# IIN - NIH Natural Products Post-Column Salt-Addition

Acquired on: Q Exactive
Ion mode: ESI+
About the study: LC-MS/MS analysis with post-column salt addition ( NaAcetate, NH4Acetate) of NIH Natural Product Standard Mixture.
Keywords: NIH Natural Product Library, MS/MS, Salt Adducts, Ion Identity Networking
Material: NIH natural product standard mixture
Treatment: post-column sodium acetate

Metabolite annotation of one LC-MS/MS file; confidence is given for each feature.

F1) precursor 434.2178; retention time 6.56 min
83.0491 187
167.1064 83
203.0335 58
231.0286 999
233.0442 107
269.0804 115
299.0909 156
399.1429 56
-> Likely formula C23H28O7 ([M+NH4]+, ion C23H32NO7+).
Peak formulas, by exact mass: m/z 83.0491 C5H7O+; m/z 167.1064 C10H15O2+; m/z 203.0335 C11H7O4+; m/z 231.0286 C12H7O5+; m/z 233.0442 C12H9O5+
Possible structures for C23H28O7 [M+NH4]+ (probability): CCOC(C)(C)C(COc1c2occc2cc2ccc(=O)oc12)OC(=O)CC(C)C (in silico), p=16%; other, p=84%

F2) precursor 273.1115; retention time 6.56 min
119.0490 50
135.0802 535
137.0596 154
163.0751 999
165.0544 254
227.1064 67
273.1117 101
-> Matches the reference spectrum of Angolensin (r). Formula C16H16O4, ion [M+H]+, structure O=C(c1ccc(O)cc1O)C(C)c1ccc(OC)cc1.
Peak formulas, by exact mass: m/z 119.0490 C8H7O+; m/z 135.0802 C9H11O+ (*C(C)c1ccc(OC)cc1); m/z 137.0596 C8H9O2+; m/z 163.0751 C10H11O2+ (*C(=O)C(C)c1ccc(OC)cc1); m/z 165.0544 C9H9O3+ (*C(C)C(=O)c1ccc(O)cc1O); m/z 227.1064 C15H15O2+ loss of CH2O2; m/z 273.1117 precursor

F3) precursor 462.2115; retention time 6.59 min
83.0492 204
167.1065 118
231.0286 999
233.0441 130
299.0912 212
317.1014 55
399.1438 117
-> Likely formula C24H28O8 ([M+NH4]+, ion C24H32NO8+).
Peak formulas, by exact mass: m/z 83.0492 C5H7O+; m/z 167.1065 C10H15O2+; m/z 231.0286 C12H7O5+; m/z 233.0441 C12H9O5+; m/z 299.0912 C17H15O5+; m/z 317.1014 C17H17O6+; m/z 399.1438 C22H23O7+ loss of C2H9NO
Possible structures for C24H28O8 [M+NH4]+ (probability): CC=C(C)C(=O)OC(COc1c2occc2c(OC)c2ccc(=O)oc12)C(C)(C)OCC (in silico), p=20%; other, p=80%

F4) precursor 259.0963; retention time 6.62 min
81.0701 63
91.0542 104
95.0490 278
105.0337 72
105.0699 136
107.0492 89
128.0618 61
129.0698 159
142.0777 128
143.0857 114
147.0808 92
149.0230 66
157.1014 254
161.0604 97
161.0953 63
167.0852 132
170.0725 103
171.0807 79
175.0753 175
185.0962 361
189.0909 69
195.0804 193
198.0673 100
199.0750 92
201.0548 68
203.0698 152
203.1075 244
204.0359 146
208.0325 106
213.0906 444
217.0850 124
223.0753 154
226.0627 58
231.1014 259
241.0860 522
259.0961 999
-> Ion formula C15H15O4+; adduct and structure open.
Peak formulas, by exact mass: m/z 81.0701 C6H9+; m/z 91.0542 C7H7+; m/z 95.0490 C6H7O+; m/z 105.0337 C7H5O+; m/z 105.0699 C8H9+; m/z 107.0492 C7H7O+; m/z 128.0618 C10H8+•; m/z 129.0698 C10H9+; m/z 142.0777 C11H10+•; m/z 143.0857 C11H11+; m/z 147.0808 C10H11O+; m/z 149.0230 C8H5O3+; m/z 157.1014 C12H13+; m/z 161.0604 C10H9O2+ loss of C5H6O2; m/z 161.0953 C11H13O+ loss of C4H2O3; m/z 167.0852 C13H11+ loss of C2H4O4; m/z 170.0725 C12H10O+•; m/z 171.0807 C12H11O+ loss of C3H4O3; m/z 175.0753 C11H11O2+ loss of C4H4O2; m/z 185.0962 C13H13O+ loss of C2H2O3; m/z 189.0909 C12H13O2+ loss of C3H2O2; m/z 195.0804 C14H11O+ loss of CH2O2 + H2O; m/z 198.0673 C13H10O2+•; m/z 199.0750 C13H11O2+ loss of C2H4O2; m/z 201.0548 C12H9O3+ loss of C3H6O; m/z 203.0698 C12H11O3+ loss of C3H4O; m/z 213.0906 C14H13O2+ loss of CH2O2; m/z 217.0850 C13H13O3+ loss of C2H2O; m/z 223.0753 C15H11O2+ loss of 2 H2O; m/z 226.0627 C14H10O3+•; m/z 231.1014 C14H15O3+ loss of CO; m/z 241.0860 C15H13O3+ loss of H2O; m/z 259.0961 precursor

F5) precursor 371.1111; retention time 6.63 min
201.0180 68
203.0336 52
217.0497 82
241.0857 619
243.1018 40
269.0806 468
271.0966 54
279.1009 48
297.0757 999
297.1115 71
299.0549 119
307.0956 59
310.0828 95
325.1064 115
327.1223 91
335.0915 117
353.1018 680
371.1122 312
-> C20H18O7, [M+H]+: 1-[(Z)-but-2-en-2-yl]-3,9-dihydroxy-4,7-dimethyl-6-oxobenzo[b][1,4]benzodioxepine-2-carboxylic acid or an isomer (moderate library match). c1c(O)cc(C)c2c1Oc1c(c(C)c(O)c(C(=O)O)c1C(C)=CC)OC2=O.
Peak formulas, by exact mass: m/z 217.0497 C12H9O4+; m/z 241.0857 C15H13O3+; m/z 243.1018 C15H15O3+; m/z 269.0806 C16H13O4+; m/z 271.0966 C16H15O4+; m/z 297.0757 C17H13O5+ loss of C3H6O2; m/z 299.0549 C16H11O6+ loss of C4H8O; m/z 325.1064 C19H17O5+ loss of CH2O2; m/z 335.0915 C20H15O5+ loss of 2 H2O; m/z 353.1018 C20H17O6+ loss of H2O; m/z 371.1122 precursor

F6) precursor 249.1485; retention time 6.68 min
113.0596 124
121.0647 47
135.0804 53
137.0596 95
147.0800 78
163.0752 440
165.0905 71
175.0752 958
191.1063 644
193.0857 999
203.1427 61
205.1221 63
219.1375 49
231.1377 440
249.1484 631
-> Ion formula C15H21O3+; adduct and structure open.
Peak formulas, by exact mass: m/z 113.0596 C6H9O2+; m/z 121.0647 C8H9O+; m/z 135.0804 C9H11O+; m/z 137.0596 C8H9O2+; m/z 147.0800 C10H11O+; m/z 163.0752 C10H11O2+ loss of C5H10O; m/z 165.0905 C10H13O2+ loss of C5H8O; m/z 175.0752 C11H11O2+ loss of C4H10O; m/z 191.1063 C12H15O2+ loss of C3H6O; m/z 193.0857 C11H13O3+ loss of C4H8; m/z 203.1427 C14H19O+ loss of CH2O2; m/z 205.1221 C13H17O2+ loss of C2H4O; m/z 219.1375 C14H19O2+ loss of CH2O; m/z 231.1377 C15H19O2+ loss of H2O; m/z 249.1484 precursor

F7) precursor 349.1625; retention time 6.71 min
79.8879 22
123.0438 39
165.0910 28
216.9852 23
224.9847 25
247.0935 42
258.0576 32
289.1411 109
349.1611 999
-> Likely formula C17H26O6 ([M+Na]+, ion C17H26NaO6+). Class: Prenol lipids.
Peak formulas, by exact mass: m/z 123.0438 C7H7O2+; m/z 165.0910 C10H13O2+; m/z 247.0935 C12H16NaO4+; m/z 289.1411 C15H22NaO4+ loss of C2H4O2; m/z 349.1611 precursor
Possible structures for C17H26O6 [M+Na]+ (probability): CC(=O)OC1C=C(CO)C(=O)C(OC(=O)CC(C)C)C1C(C)C, p=22%; CCC(C)C(=O)OC1C=C(CO)C(=O)C(OC(C)=O)C1C(C)C, p=16%; CCC(C)C(=O)OC1C(=O)C(CO)=CC(OC(C)=O)C1C(C)C, p=9%; other, p=53%

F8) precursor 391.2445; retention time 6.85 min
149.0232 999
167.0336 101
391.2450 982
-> No annotation.

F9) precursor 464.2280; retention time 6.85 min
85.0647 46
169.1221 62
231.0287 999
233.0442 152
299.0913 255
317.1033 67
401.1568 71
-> Likely formula C24H30O8 ([M+NH4]+, ion C24H34NO8+).
Peak formulas, by exact mass: m/z 85.0647 C5H9O+; m/z 169.1221 C10H17O2+; m/z 231.0287 C12H7O5+; m/z 233.0442 C12H9O5+
Possible structures for C24H30O8 [M+NH4]+ (probability): CCOC(C)(C)C(COc1c2occc2c(OC)c2ccc(=O)oc12)OC(=O)CC(C)C (in silico), p=22%; other, p=78%

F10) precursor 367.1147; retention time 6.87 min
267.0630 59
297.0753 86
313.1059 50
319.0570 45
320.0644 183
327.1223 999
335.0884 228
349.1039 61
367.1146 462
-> Likely formula C19H20O6 ([M+Na]+, ion C19H20NaO6+).
Peak formulas, by exact mass: m/z 267.0630 C14H12NaO4+; m/z 297.0753 C17H13O5+ loss of C2H7NaO; m/z 313.1059 C18H17O5+ loss of CH3NaO; m/z 327.1223 C19H19O5+ loss of HNaO; m/z 335.0884 C18H16NaO5+ loss of CH4O; m/z 349.1039 C19H18NaO5+ loss of H2O; m/z 367.1146 precursor

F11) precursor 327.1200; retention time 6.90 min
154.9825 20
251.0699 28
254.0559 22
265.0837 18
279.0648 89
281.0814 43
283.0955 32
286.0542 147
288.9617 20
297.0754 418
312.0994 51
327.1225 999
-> Unknown.

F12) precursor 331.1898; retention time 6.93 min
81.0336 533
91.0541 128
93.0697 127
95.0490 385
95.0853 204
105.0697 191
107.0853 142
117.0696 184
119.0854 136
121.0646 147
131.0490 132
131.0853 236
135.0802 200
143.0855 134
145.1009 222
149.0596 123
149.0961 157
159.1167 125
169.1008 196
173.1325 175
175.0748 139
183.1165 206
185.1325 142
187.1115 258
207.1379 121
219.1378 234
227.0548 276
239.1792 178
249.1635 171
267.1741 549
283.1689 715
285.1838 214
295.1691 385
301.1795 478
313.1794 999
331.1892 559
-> Ion formula C20H27O4+; adduct and structure open.
Peak formulas, by exact mass: m/z 81.0336 C5H5O+; m/z 91.0541 C7H7+; m/z 93.0697 C7H9+; m/z 95.0490 C6H7O+; m/z 95.0853 C7H11+; m/z 105.0697 C8H9+; m/z 107.0853 C8H11+; m/z 117.0696 C9H9+; m/z 119.0854 C9H11+; m/z 121.0646 C8H9O+; m/z 131.0490 C9H7O+; m/z 131.0853 C10H11+; m/z 135.0802 C9H11O+; m/z 143.0855 C11H11+; m/z 145.1009 C11H13+; m/z 149.0596 C9H9O2+; m/z 149.0961 C10H13O+; m/z 159.1167 C12H15+; m/z 169.1008 C13H13+; m/z 173.1325 C13H17+; m/z 175.0748 C11H11O2+; m/z 183.1165 C14H15+; m/z 185.1325 C14H17+; m/z 187.1115 C13H15O+; m/z 207.1379 C13H19O2+; m/z 219.1378 C14H19O2+; m/z 239.1792 C18H23+ loss of C2H4O4; m/z 249.1635 C19H21+ loss of CH6O4; m/z 267.1741 C19H23O+ loss of CH2O2 + H2O; m/z 283.1689 C19H23O2+ loss of CH4O2; m/z 285.1838 C19H25O2+ loss of CH2O2; m/z 295.1691 C20H23O2+ loss of 2 H2O; m/z 301.1795 C19H25O3+ loss of CH2O; m/z 313.1794 C20H25O3+ loss of H2O; m/z 331.1892 precursor

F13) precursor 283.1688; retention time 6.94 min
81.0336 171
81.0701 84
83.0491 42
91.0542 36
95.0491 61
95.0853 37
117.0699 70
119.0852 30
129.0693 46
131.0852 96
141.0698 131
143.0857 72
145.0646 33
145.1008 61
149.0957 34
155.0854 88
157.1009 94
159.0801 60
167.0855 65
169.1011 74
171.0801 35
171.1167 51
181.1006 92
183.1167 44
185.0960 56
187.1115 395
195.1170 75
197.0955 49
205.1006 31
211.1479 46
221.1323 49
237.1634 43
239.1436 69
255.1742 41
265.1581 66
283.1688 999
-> Ion formula C19H23O2+; adduct and structure open.
Peak formulas, by exact mass: m/z 81.0336 C5H5O+; m/z 81.0701 C6H9+; m/z 83.0491 C5H7O+; m/z 91.0542 C7H7+; m/z 95.0491 C6H7O+; m/z 95.0853 C7H11+; m/z 117.0699 C9H9+; m/z 119.0852 C9H11+; m/z 129.0693 C10H9+; m/z 131.0852 C10H11+; m/z 141.0698 C11H9+; m/z 143.0857 C11H11+; m/z 145.0646 C10H9O+; m/z 145.1008 C11H13+; m/z 149.0957 C10H13O+; m/z 155.0854 C12H11+; m/z 157.1009 C12H13+; m/z 159.0801 C11H11O+; m/z 167.0855 C13H11+; m/z 169.1011 C13H13+; m/z 171.0801 C12H11O+; m/z 171.1167 C13H15+; m/z 181.1006 C14H13+; m/z 183.1167 C14H15+; m/z 185.0960 C13H13O+ loss of C6H10O; m/z 187.1115 C13H15O+ loss of C6H8O; m/z 195.1170 C15H15+ loss of C4H8O2; m/z 197.0955 C14H13O+ loss of C5H10O; m/z 205.1006 C16H13+ loss of C3H10O2; m/z 211.1479 C16H19+ loss of C3H4O2; m/z 221.1323 C17H17+ loss of C2H6O2; m/z 237.1634 C18H21+ loss of CH2O2; m/z 239.1436 C17H19O+ loss of C2H4O; m/z 255.1742 C18H23O+ loss of CO; m/z 265.1581 C19H21O+ loss of H2O; m/z 283.1688 precursor

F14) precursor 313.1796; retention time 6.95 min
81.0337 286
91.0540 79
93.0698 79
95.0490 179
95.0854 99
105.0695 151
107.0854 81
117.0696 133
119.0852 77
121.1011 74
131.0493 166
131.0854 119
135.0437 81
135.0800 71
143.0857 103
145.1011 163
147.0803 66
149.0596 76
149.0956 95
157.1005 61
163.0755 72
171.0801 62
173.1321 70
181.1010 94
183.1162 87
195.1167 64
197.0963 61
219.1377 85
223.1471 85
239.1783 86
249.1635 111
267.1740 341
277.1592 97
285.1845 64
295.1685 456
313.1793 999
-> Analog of 1-Naphthalenecarboxylic acid, 5-[2-(3-furanyl)ethyl]decahydro-1,4a-dimethyl-6-methylene-, (1S,4aS,5R)- (C=C1CCC2C(C)(C(=O)O)CCCC2(C)C1CCc1ccoc1); mass difference -4.0313, -H4. That gives C20H24O3 ([M+H]+). The link is tentative. Possibly an in-source product of F12.
Peak formulas, by exact mass: m/z 81.0337 C5H5O+; m/z 91.0540 C7H7+; m/z 93.0698 C7H9+; m/z 95.0490 C6H7O+; m/z 95.0854 C7H11+; m/z 105.0695 C8H9+; m/z 107.0854 C8H11+; m/z 117.0696 C9H9+; m/z 119.0852 C9H11+; m/z 121.1011 C9H13+; m/z 131.0493 C9H7O+; m/z 131.0854 C10H11+; m/z 135.0800 C9H11O+; m/z 143.0857 C11H11+; m/z 145.1011 C11H13+; m/z 149.0956 C10H13O+; m/z 157.1005 C12H13+; m/z 163.0755 C10H11O2+; m/z 173.1321 C13H17+; m/z 219.1377 C14H19O2+ loss of C6H6O; m/z 249.1635 C19H21+ loss of CH2O2 + H2O; m/z 267.1740 C19H23O+ loss of CH2O2; m/z 277.1592 C20H21O+ loss of 2 H2O; m/z 295.1685 C20H23O2+ loss of H2O; m/z 313.1793 precursor

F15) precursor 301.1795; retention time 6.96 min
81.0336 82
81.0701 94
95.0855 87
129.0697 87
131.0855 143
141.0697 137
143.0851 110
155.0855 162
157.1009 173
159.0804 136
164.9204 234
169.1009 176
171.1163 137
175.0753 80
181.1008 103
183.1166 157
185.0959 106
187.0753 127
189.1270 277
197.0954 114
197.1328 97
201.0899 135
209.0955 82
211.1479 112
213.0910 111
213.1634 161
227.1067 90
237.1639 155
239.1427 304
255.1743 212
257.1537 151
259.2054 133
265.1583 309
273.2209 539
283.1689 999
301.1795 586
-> Ion formula C19H25O3+; adduct and structure open.
Peak formulas, by exact mass: m/z 81.0336 C5H5O+; m/z 81.0701 C6H9+; m/z 95.0855 C7H11+; m/z 129.0697 C10H9+; m/z 131.0855 C10H11+; m/z 141.0697 C11H9+; m/z 143.0851 C11H11+; m/z 155.0855 C12H11+; m/z 157.1009 C12H13+; m/z 159.0804 C11H11O+; m/z 169.1009 C13H13+; m/z 171.1163 C13H15+; m/z 175.0753 C11H11O2+; m/z 181.1008 C14H13+; m/z 183.1166 C14H15+; m/z 185.0959 C13H13O+; m/z 187.0753 C12H11O2+; m/z 189.1270 C13H17O+; m/z 197.0954 C14H13O+; m/z 197.1328 C15H17+; m/z 201.0899 C13H13O2+; m/z 211.1479 C16H19+ loss of C3H6O3; m/z 213.0910 C14H13O2+ loss of C5H12O; m/z 213.1634 C16H21+ loss of C3H4O3; m/z 227.1067 C15H15O2+ loss of C4H10O; m/z 237.1639 C18H21+ loss of CH2O2 + H2O; m/z 239.1427 C17H19O+ loss of C2H6O2; m/z 255.1743 C18H23O+ loss of CH2O2; m/z 257.1537 C17H21O2+ loss of C2H4O; m/z 265.1583 C19H21O+ loss of 2 H2O; m/z 283.1689 C19H23O2+ loss of H2O; m/z 301.1795 precursor

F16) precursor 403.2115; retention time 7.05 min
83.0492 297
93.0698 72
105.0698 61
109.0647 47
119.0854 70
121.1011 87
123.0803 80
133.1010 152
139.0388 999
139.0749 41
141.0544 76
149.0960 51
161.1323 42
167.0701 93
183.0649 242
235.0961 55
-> Ion formula C23H31O6+; adduct and structure open. Class: Pyrans.
Peak formulas, by exact mass: m/z 83.0492 C5H7O+; m/z 93.0698 C7H9+; m/z 105.0698 C8H9+; m/z 109.0647 C7H9O+; m/z 119.0854 C9H11+; m/z 121.1011 C9H13+; m/z 123.0803 C8H11O+; m/z 133.1010 C10H13+; m/z 139.0388 C7H7O3+; m/z 139.0749 C8H11O2+; m/z 141.0544 C7H9O3+; m/z 149.0960 C10H13O+; m/z 161.1323 C12H17+; m/z 167.0701 C9H11O3+; m/z 183.0649 C9H11O4+; m/z 235.0961 C13H15O4+

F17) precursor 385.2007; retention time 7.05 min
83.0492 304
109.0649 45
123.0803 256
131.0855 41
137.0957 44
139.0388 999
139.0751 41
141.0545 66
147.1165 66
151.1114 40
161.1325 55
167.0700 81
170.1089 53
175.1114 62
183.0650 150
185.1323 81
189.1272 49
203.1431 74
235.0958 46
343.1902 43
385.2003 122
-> Ion formula C23H29O5+; adduct and structure open.
Peak formulas, by exact mass: m/z 83.0492 C5H7O+; m/z 109.0649 C7H9O+; m/z 123.0803 C8H11O+; m/z 131.0855 C10H11+; m/z 137.0957 C9H13O+; m/z 139.0388 C7H7O3+; m/z 139.0751 C8H11O2+; m/z 141.0545 C7H9O3+; m/z 147.1165 C11H15+; m/z 151.1114 C10H15O+; m/z 161.1325 C12H17+; m/z 167.0700 C9H11O3+; m/z 175.1114 C12H15O+; m/z 183.0650 C9H11O4+; m/z 185.1323 C14H17+; m/z 189.1272 C13H17O+; m/z 203.1431 C14H19O+; m/z 235.0958 C13H15O4+; m/z 343.1902 C21H27O4+ loss of C2H2O; m/z 385.2003 precursor

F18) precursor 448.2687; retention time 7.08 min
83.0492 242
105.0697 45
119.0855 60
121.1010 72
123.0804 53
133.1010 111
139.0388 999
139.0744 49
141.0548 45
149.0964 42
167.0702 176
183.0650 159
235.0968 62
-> Likely formula C25H34O6 ([M+NH4]+, ion C25H38NO6+).
Peak formulas, by exact mass: m/z 83.0492 C5H7O+; m/z 105.0697 C8H9+; m/z 119.0855 C9H11+; m/z 121.1010 C9H13+; m/z 123.0804 C8H11O+; m/z 133.1010 C10H13+; m/z 139.0388 C7H7O3+; m/z 139.0744 C8H11O2+; m/z 141.0548 C7H9O3+; m/z 149.0964 C10H13O+; m/z 167.0702 C9H11O3+; m/z 183.0650 C9H11O4+; m/z 235.0968 C13H15O4+
